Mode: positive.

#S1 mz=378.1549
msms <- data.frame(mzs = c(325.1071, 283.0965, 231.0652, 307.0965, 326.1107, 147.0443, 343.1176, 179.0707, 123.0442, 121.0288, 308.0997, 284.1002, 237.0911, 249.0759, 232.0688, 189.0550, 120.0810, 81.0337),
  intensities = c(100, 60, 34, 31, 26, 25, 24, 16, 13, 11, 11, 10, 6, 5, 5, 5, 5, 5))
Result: Likely formula C19H20O7 ([M+NH4]+, ion C19H24NO7+). Estimated probability 0.95. Elutes at 3.2 min.
Peak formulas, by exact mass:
m/z 343.1176 C19H19O6+ (H2O + NH3 lost)
m/z 325.1071 C19H17O5+ (2 H2O + NH3 lost)
m/z 307.0965 C19H15O4+ (H9NO3 lost)
m/z 283.0965 C17H15O4+ (C2H9NO3 lost)
m/z 249.0759 C13H13O5+ (C6H11NO2 lost)
m/z 237.0911 C16H13O2+ (C3H11NO5 lost)
m/z 231.0652 C13H11O4+ (C6H13NO3 lost)
m/z 189.0550 C11H9O3+ (C8H15NO4 lost)
m/z 179.0707 C10H11O3+ (C9H13NO4 lost)
m/z 147.0443 C9H7O2+
m/z 123.0442 C7H7O2+
m/z 121.0288 C7H5O2+
m/z 81.0337 C5H5O+

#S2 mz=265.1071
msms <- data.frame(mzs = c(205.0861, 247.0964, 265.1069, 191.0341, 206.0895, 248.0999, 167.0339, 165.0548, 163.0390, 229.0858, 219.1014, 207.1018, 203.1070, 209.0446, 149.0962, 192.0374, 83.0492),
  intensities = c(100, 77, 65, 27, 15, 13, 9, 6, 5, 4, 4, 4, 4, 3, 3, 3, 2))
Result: Composition C14H17O5+; not identified further. Estimated probability 1.00. Elutes at 3.3 min.
Peak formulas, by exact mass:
m/z 265.1069 precursor
m/z 247.0964 C14H15O4+ (H2O lost)
m/z 229.0858 C14H13O3+ (2 H2O lost)
m/z 219.1014 C13H15O3+ (CH2O2 lost)
m/z 205.0861 C12H13O3+ (C2H4O2 lost)
m/z 191.0341 C10H7O4+ (C4H10O lost)
m/z 167.0339 C8H7O4+ (C6H10O lost)
m/z 165.0548 C9H9O3+ (C5H8O2 lost)
m/z 163.0390 C9H7O3+ (C5H10O2 lost)

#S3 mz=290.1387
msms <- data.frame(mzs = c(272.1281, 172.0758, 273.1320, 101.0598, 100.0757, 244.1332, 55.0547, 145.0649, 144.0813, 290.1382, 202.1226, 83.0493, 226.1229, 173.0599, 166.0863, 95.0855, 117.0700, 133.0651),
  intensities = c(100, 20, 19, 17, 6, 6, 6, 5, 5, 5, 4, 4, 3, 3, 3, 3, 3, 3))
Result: Composition C16H20NO4+; not identified further. Estimated probability 1.00. Elutes at 3.3 min.
Peak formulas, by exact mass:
m/z 290.1382 precursor
m/z 272.1281 C16H18NO3+ (H2O lost)
m/z 244.1332 C15H18NO2+ (CH2O2 lost)
m/z 202.1226 C13H16NO+ (C3H4O3 lost)
m/z 172.0758 C11H10NO+ (C5H10O3 lost)
m/z 145.0649 C10H9O+ (C6H11NO3 lost)
m/z 144.0813 C10H10N+ (C6H10O4 lost)
m/z 101.0598 C5H9O2+ (C11H11NO2 lost)
m/z 100.0757 C5H10NO+ (C11H10O3 lost)
m/z 55.0547 C4H7+

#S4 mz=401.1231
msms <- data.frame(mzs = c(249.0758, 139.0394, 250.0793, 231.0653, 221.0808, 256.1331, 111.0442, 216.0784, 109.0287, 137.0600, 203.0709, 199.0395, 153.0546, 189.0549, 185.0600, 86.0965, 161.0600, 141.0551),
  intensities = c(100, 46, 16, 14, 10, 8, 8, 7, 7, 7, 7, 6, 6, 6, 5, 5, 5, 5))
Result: Likely formula C21H20O8 ([M+H]+, ion C21H21O8+). Estimated probability 0.95. Elutes at 3.2 min.
Peak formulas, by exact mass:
m/z 249.0758 C13H13O5+ (C8H8O3 lost)
m/z 231.0653 C13H11O4+ (C8H10O4 lost)
m/z 221.0808 C12H13O4+ (C9H8O4 lost)
m/z 203.0709 C12H11O3+ (C9H10O5 lost)
m/z 199.0395 C12H7O3+
m/z 189.0549 C11H9O3+
m/z 185.0600 C12H9O2+
m/z 161.0600 C10H9O2+
m/z 153.0546 C8H9O3+
m/z 141.0551 C7H9O3+
m/z 139.0394 C7H7O3+
m/z 137.0600 C8H9O2+
m/z 111.0442 C6H7O2+
m/z 109.0287 C6H5O2+

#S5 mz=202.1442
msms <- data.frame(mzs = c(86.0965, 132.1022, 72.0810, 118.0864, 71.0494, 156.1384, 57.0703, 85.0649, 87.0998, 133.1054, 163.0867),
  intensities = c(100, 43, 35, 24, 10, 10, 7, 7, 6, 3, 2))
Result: Likely formula C10H19NO3 ([M+H]+, ion C10H20NO3+). Estimated probability 0.98. Elutes at 3.1 min.
Peak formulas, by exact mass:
m/z 156.1384 C9H18NO+ (CH2O2 lost)
m/z 132.1022 C6H14NO2+ (C4H6O lost)
m/z 118.0864 C5H12NO2+ (C5H8O lost)
m/z 86.0965 C5H12N+ (C5H8O3 lost)
m/z 85.0649 C5H9O+ (C5H11NO2 lost)
m/z 72.0810 C4H10N+ (C6H10O3 lost)
m/z 71.0494 C4H7O+ (C6H13NO2 lost)
m/z 57.0703 C4H9+ (C6H11NO3 lost)

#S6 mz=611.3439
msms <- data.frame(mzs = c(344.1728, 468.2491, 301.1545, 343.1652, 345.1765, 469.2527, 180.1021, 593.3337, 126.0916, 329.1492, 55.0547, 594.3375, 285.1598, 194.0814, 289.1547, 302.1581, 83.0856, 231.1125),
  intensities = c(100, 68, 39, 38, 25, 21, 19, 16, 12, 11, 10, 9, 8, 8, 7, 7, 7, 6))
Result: Likely formula C33H46N4O7 ([M+H]+, ion C33H47N4O7+). Class: Tetrapyrroles and derivatives. Estimated probability 0.97. Elutes at 3.2 min.
Peak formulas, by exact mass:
m/z 593.3337 C33H45N4O6+ (H2O lost)
m/z 468.2491 C26H34N3O5+ (C7H13NO2 lost)
m/z 344.1728 C19H24N2O4+•
m/z 343.1652 C19H23N2O4+
m/z 329.1492 C18H21N2O4+
m/z 301.1545 C17H21N2O3+
m/z 289.1547 C16H21N2O3+
m/z 285.1598 C17H21N2O2+
m/z 231.1125 C13H15N2O2+
m/z 194.0814 C10H12NO3+
m/z 180.1021 C10H14NO2+
m/z 126.0916 C7H12NO+
m/z 83.0856 C6H11+
m/z 55.0547 C4H7+

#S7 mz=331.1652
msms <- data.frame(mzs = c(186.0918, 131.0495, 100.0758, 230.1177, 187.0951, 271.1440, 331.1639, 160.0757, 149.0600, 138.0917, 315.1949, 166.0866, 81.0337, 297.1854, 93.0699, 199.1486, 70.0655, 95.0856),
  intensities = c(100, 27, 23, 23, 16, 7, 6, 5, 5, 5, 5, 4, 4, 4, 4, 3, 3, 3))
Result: Likely formula C18H22N2O4 ([M+H]+, ion C18H23N2O4+). Estimated probability 0.72. Elutes at 3.1 min.
Peak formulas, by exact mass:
m/z 331.1639 precursor
m/z 271.1440 C16H19N2O2+ (C2H4O2 lost)
m/z 230.1177 C14H16NO2+ (C4H7NO2 lost)
m/z 186.0918 C12H12NO+ (C6H11NO3 lost)
m/z 166.0866 C9H12NO2+ (C9H11NO2 lost)
m/z 160.0757 C10H10NO+ (C8H13NO3 lost)
m/z 149.0600 C9H9O2+ (C9H14N2O2 lost)
m/z 138.0917 C8H12NO+ (C10H11NO3 lost)
m/z 131.0495 C9H7O+
m/z 100.0758 C5H10NO+
m/z 81.0337 C5H5O+

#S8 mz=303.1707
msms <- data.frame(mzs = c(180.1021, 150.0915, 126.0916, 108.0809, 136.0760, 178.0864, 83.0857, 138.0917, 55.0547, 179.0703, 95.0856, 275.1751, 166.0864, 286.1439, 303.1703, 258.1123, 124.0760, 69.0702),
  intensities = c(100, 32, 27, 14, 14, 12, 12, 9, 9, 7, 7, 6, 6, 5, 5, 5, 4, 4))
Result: Composition C17H23N2O3+; not identified further. Estimated probability 0.98. Elutes at 3.3 min.
Peak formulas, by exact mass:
m/z 303.1703 precursor
m/z 286.1439 C17H20NO3+ (NH3 lost)
m/z 275.1751 C16H23N2O2+ (CO lost)
m/z 258.1123 C15H16NO3+ (C2H7N lost)
m/z 180.1021 C10H14NO2+ (C7H9NO lost)
m/z 179.0703 C10H11O3+ (C7H12N2 lost)
m/z 178.0864 C10H12NO2+ (C7H11NO lost)
m/z 166.0864 C9H12NO2+ (C8H11NO lost)
m/z 150.0915 C9H12NO+ (C8H11NO2 lost)
m/z 138.0917 C8H12NO+ (C9H11NO2 lost)
m/z 136.0760 C8H10NO+ (C9H13NO2 lost)
m/z 126.0916 C7H12NO+ (C10H11NO2 lost)
m/z 124.0760 C7H10NO+ (C10H13NO2 lost)
m/z 108.0809 C7H10N+ (C10H13NO3 lost)
m/z 95.0856 C7H11+
m/z 83.0857 C6H11+
m/z 69.0702 C5H9+
m/z 55.0547 C4H7+

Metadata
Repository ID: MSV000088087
